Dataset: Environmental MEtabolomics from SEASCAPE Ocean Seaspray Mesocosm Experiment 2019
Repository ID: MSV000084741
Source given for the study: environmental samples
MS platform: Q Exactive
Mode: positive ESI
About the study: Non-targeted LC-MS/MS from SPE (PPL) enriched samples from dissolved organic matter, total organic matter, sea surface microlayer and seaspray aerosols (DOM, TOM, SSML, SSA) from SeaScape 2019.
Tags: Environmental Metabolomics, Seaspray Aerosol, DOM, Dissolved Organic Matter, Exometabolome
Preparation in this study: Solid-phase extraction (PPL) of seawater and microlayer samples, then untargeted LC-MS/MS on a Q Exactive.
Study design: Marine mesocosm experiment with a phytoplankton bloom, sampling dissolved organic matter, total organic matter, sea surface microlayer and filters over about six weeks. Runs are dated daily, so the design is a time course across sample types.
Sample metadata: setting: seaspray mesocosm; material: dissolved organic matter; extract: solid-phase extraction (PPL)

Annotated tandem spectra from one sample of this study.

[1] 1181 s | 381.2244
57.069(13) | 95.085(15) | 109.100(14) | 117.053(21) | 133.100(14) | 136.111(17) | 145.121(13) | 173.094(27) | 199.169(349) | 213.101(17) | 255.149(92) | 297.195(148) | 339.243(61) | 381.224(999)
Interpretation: Unassigned.

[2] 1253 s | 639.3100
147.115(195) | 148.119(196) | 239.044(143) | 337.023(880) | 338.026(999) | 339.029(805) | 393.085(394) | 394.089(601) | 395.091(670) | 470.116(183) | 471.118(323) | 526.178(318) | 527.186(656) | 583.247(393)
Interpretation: Unassigned.

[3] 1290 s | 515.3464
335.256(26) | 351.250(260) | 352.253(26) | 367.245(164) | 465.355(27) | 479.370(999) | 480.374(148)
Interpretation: Unknown.

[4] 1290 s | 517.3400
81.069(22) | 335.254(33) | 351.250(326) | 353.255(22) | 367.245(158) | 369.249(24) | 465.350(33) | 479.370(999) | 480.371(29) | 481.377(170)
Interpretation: Unknown.

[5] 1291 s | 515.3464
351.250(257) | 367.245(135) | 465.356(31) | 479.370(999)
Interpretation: No annotation.

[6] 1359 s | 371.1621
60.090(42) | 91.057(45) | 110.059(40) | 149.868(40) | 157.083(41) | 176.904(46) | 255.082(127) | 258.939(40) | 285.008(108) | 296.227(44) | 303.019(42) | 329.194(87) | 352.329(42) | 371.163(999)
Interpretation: No confident match or formula.

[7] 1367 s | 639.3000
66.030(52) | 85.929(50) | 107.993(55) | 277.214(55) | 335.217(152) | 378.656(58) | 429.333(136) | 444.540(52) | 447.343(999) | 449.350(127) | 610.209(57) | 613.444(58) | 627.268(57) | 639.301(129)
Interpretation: No confident match or formula.

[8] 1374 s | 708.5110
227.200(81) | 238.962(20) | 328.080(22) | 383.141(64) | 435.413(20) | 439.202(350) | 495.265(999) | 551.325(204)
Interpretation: Unknown.

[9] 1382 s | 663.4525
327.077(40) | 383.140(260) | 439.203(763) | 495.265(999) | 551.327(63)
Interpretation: Unassigned.

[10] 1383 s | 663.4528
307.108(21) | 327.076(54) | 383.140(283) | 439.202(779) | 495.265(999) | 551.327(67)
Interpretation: Not annotated.

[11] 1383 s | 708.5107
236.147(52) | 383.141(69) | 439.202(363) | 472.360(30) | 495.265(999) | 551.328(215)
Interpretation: Unassigned.

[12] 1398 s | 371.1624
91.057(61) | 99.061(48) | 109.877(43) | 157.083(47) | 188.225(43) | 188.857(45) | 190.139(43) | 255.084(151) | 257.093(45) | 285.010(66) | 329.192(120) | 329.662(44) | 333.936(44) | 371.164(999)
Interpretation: No annotation.

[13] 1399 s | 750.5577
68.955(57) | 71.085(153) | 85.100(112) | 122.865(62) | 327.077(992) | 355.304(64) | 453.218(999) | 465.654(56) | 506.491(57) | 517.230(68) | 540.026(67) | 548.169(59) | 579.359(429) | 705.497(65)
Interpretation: No annotation.

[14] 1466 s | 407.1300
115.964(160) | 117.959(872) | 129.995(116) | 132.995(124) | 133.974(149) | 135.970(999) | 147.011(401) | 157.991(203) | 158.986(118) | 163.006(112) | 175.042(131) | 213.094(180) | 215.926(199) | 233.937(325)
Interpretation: No annotation.

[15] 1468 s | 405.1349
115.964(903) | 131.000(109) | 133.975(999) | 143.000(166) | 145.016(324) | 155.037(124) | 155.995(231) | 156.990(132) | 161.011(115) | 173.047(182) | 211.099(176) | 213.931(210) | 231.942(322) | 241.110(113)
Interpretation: Unknown.
